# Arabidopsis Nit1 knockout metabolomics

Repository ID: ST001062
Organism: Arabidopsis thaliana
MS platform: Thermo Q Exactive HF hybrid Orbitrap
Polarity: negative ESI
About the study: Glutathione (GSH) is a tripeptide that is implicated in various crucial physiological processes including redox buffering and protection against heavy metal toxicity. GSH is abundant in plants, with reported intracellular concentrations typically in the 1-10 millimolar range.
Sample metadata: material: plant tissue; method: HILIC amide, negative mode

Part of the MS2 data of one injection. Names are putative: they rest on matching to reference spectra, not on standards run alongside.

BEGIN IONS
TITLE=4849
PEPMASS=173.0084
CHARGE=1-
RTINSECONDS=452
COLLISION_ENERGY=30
142.9977 100 C5H3O5- loss of CH2O
112.9870 59 C4HO4- (piece *C1OC(=O)C(=O)C1=O)
71.0126 53 C3H3O2-
154.9466 25
99.0076 21 C4H3O3- loss of C2H2O3
124.9868 10
173.0092 8 C6H5O6- (precursor)
83.0125 6 C4H3O2- loss of C2H2O4
59.0126 5 C2H3O2- acetate or sugar cross-ring ion
111.0076 5 C5H3O3- loss of CH2O3
73.0283 4 C3H5O2- loss of C3O4
55.0176 3 C3H3O-
115.0025 3 C4H3O4- loss of C2H2O2
END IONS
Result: Neutral formula C6H6O6 ([M-H]-); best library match Dehydroascorbic acid, SMILES O=C1OC(C(O)CO)C(=O)C1=O. Belongs to Lactones.

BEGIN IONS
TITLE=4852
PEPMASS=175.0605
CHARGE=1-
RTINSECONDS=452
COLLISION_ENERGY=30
175.0605 100 C7H11O5- (precursor)
115.0390 92 C5H7O3- loss of C2H4O2
115.0027 38 C4H3O4- loss of C3H8O
85.0647 38 C5H9O- loss of C2H2O4
113.0597 37 C6H9O2- loss of CH2O3
146.9601 14
71.0125 14 C3H3O2-
87.0075 12 C3H3O3- loss of C4H8O2
59.0126 11 C2H3O2-
157.0499 10 C7H9O4- loss of H2O
131.0705 5 C6H11O3- loss of CO2
72.9920 4 C2HO3-
156.9432 2
END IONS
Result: Composition C7H11O5-; not identified further.

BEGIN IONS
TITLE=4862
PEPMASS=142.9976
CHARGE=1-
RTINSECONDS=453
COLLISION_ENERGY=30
142.9977 100 C5H3O5- (precursor)
124.9870 32
71.0126 28 C3H3O2- loss of C2O3
112.9871 17 C4HO4- loss of CH2O
140.9820 12
53.0021 10 C3HO- loss of C2H2O4
87.0075 9 C3H3O3- loss of C2O2
96.9920 5 C4HO3- loss of CH2O2
85.0286 4
69.0335 3
END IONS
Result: Composition C5H3O5-; not identified further.

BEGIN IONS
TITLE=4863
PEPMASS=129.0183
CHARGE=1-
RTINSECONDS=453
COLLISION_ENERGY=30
67.0177 100 C4H3O- loss of CH2O3
85.0283 88 C4H5O2- loss of CO2
57.0334 64 C3H5O- loss of C2O3
129.0187 24 C5H5O4- (precursor)
END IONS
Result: Composition C5H5O4-; not identified further. May be an in-source fragment.

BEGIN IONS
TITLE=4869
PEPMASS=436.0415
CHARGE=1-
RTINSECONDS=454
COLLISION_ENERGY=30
96.9589 100 HO4S- hydrogen sulfate
436.0416 58 C12H22NO10S3- (precursor)
95.9511 43
178.0173 29 C5H8NO4S-
372.0432 29
74.9897 24 C2H3OS-
79.9561 10
259.0129 4
421.0180 3
194.0309 2 C6H12NO2S2-
274.9903 2
195.0331 2
END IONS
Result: Putatively Glucoraphanin (C12H23NO10S3, [M-H]-): CS(=O)CCCCC(=NOS(=O)(=O)O)SC1OC(CO)C(O)C(O)C1O. (Organic oxygen compounds > Organooxygen compounds)

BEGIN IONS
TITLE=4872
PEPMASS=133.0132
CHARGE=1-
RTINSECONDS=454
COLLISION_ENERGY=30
115.0027 100 C4H3O4- loss of H2O
71.0126 63 C3H3O2- loss of CH2O3
133.0134 32 C4H5O5- (precursor)
72.9919 11 C2HO3- loss of C2H4O2
89.0233 11 C3H5O3- loss of CO2
87.0077 5 C3H3O3- loss of CH2O2
END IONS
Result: [M-H]- of Malic acid (C4H6O5); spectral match. O=C(O)CC(O)C(=O)O. Compound class: Hydroxy acids and derivatives.

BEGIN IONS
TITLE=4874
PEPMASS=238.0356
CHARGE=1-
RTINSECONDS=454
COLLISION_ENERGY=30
122.0237 100 C6H4NO2-
71.0126 13 C3H3O2-
115.0026 10 C4H3O4-
END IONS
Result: C10H8NO6-; most likely C10H9NO6 as [M-H]-. No structure assigned.

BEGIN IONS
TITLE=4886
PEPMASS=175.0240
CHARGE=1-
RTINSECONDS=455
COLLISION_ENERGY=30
115.0026 100 C4H3O4- loss of C2H4O2
87.0075 40 C3H3O3- loss of C3H4O3
175.0241 39 C6H7O6- (precursor)
71.0126 31 C3H3O2-
59.0125 23 C2H3O2-
73.0283 2 C3H5O2-
72.9918 2 C2HO3-
END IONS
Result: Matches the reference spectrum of Ascorbic acid. Formula C6H8O6, ion [M-H]-, structure O=C1OC(C(O)CO)C(O)=C1O. Could also be OCC(O)c1oc(O)c(O)c1O. Compound class: Dihydrofurans.

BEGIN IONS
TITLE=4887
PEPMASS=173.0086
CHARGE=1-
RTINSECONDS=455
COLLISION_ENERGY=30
142.9977 100 C5H3O5- loss of CH2O
85.0283 84 C4H5O2- loss of C2O4
71.0126 65 C3H3O2-
112.9870 46 C4HO4- loss of C2H4O2
99.0076 36 C4H3O3- loss of C2H2O3
129.0184 21 C5H5O4- loss of CO2
173.0086 20 C6H5O6- (precursor)
124.9871 15
93.0334 12
111.0078 11 C5H3O3- loss of CH2O3
73.0283 10 C3H5O2- loss of C3O4
131.0898 10
105.0183 9
111.0441 7
83.0127 6 C4H3O2- loss of C2H2O4
137.0233 6
59.0124 4 C2H3O2-
57.0332 4
115.0033 3
55.0175 2
155.0343 2
END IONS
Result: Composition C6H5O6-; not identified further.

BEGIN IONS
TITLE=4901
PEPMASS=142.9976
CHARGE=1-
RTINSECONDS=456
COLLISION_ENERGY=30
142.9977 100 C5H3O5- (precursor)
71.0126 40 C3H3O2- loss of C2O3
124.9871 30
112.9868 15 C4HO4- loss of CH2O
87.0074 13 C3H3O3- loss of C2O2
53.0019 12 C3HO- loss of C2H2O4
85.0283 11
140.9816 5
96.9919 4 C4HO3- loss of CH2O2
59.0125 3 C2H3O2- loss of C3O3
126.0845 2
101.0240 2
68.0975 2
END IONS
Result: Composition C5H3O5-; not identified further.

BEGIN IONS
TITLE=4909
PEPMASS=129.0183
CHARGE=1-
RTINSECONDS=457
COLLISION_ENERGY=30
85.0283 100 C4H5O2- loss of CO2
67.0176 14 C4H3O- loss of CH2O3
57.0331 11 C3H5O- loss of C2O3
129.0181 11 C5H5O4- (precursor)
101.0232 2
END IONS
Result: Composition C5H5O4-; not identified further.

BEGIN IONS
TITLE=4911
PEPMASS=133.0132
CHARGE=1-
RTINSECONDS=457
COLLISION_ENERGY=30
115.0026 100 C4H3O4- loss of H2O
71.0126 57 C3H3O2- loss of CH2O3
133.0133 32 C4H5O5- (precursor)
72.9919 12 C2HO3- loss of C2H4O2
89.0233 9 C3H5O3- loss of CO2
END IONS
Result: Composition C4H5O5-; not identified further.

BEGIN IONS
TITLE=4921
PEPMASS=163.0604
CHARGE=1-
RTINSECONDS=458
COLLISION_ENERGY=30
163.0605 100 C6H11O5- (precursor)
119.0339 97 C4H7O4- loss of C2H4O
101.0233 13 C4H5O3- loss of C2H6O2
87.0438 12 C4H7O2- loss of C2H4O3
73.0283 8 C3H5O2- loss of C3H6O3
99.0076 7 C4H3O3- loss of C2H8O2
145.0498 4 C6H9O4- loss of H2O
71.0124 3
55.0176 2
END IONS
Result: Best ion formula, uncertain: C6H11O5-.

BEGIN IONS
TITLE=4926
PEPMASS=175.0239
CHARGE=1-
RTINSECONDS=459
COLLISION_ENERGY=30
115.0026 100 C4H3O4- loss of C2H4O2
87.0076 41 C3H3O3- loss of C3H4O3
175.0242 41 C6H7O6- (precursor)
71.0126 28 C3H3O2-
59.0125 21 C2H3O2-
85.0282 3 C4H5O2- loss of C2H2O4
73.0282 2 C3H5O2-
72.9918 2 C2HO3-
END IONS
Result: Level 2: Ascorbic acid | C6H8O6 | [M-H]- | O=C1OC(C(O)CO)C(O)=C1O The spectrum does not separate it from OCC(O)c1oc(O)c(O)c1O. (Dihydrofurans)

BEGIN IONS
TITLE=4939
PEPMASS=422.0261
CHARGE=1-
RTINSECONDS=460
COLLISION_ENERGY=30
96.9589 100 HO4S- hydrogen sulfate
422.0263 64 C11H20NO10S3- (precursor)
95.9511 49
74.9898 26 C2H3OS-
358.0280 22
79.9561 9
195.9739 8 C4H6NO4S2-
259.0134 5
407.0022 3
195.0331 3
274.9910 3
180.0155 2 C5H10NO2S2-
END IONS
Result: Neutral formula C11H21NO10S3 ([M-H]-); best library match Glucoiberin, SMILES CS(=O)CCCC(=NOS(=O)(=O)O)SC1OC(CO)C(O)C(O)C1O. Belongs to Organic oxygen compounds > Organooxygen compounds.

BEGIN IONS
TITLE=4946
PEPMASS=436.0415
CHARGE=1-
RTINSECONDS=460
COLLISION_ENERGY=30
96.9589 100 HO4S- hydrogen sulfate
436.0417 63 C12H22NO10S3- (precursor)
95.9511 47
178.0173 29 C5H8NO4S-
372.0433 27
74.9898 26 C2H3OS-
79.9561 10
259.0131 4
421.0170 4
195.0329 3 C6H11O5S- (piece *SC1OC(CO)C(O)C(O)C1O)
274.9918 2
194.0314 2
END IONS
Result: Level 2: Glucoraphanin | C12H23NO10S3 | [M-H]- | CS(=O)CCCCC(=NOS(=O)(=O)O)SC1OC(CO)C(O)C(O)C1O. Belongs to Organic oxygen compounds / Organooxygen compounds.

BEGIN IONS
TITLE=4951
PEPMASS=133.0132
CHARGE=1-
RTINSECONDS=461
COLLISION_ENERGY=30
115.0026 100 C4H3O4- loss of H2O
71.0126 50 C3H3O2- loss of CH2O3
133.0133 30 C4H5O5- (precursor)
72.9920 15 C2HO3- loss of C2H4O2
89.0231 4 C3H5O3- loss of CO2
END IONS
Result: Composition C4H5O5-; not identified further.

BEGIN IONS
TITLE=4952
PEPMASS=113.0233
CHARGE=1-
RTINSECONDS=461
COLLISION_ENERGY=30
85.0283 100 C4H5O2- loss of CO
57.0335 29 C3H5O- loss of C2O2
113.0229 14 C5H5O3- (precursor)
84.0208 9
55.0178 9 C3H3O- loss of C2H2O2
68.9947 7
84.9893 7
END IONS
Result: C5H5O3-; most likely C5H6O3 as [M-H]-. No structure assigned. Likely class: Organooxygen compounds.
Candidates for C5H6O3 [M-H]-, with the chance of each: CC1=C(O)C(=O)CO1: 0.31; 3-hydroxy-2-oxopent-3-enal, CC=C(O)C(=O)C=O: 0.05; 5-hydroxy-2-oxopent-3-enal, O=CC(=O)C=CCO: 0.04; CC1=COC(O)C1=O (in silico): 0.03; other: 0.57
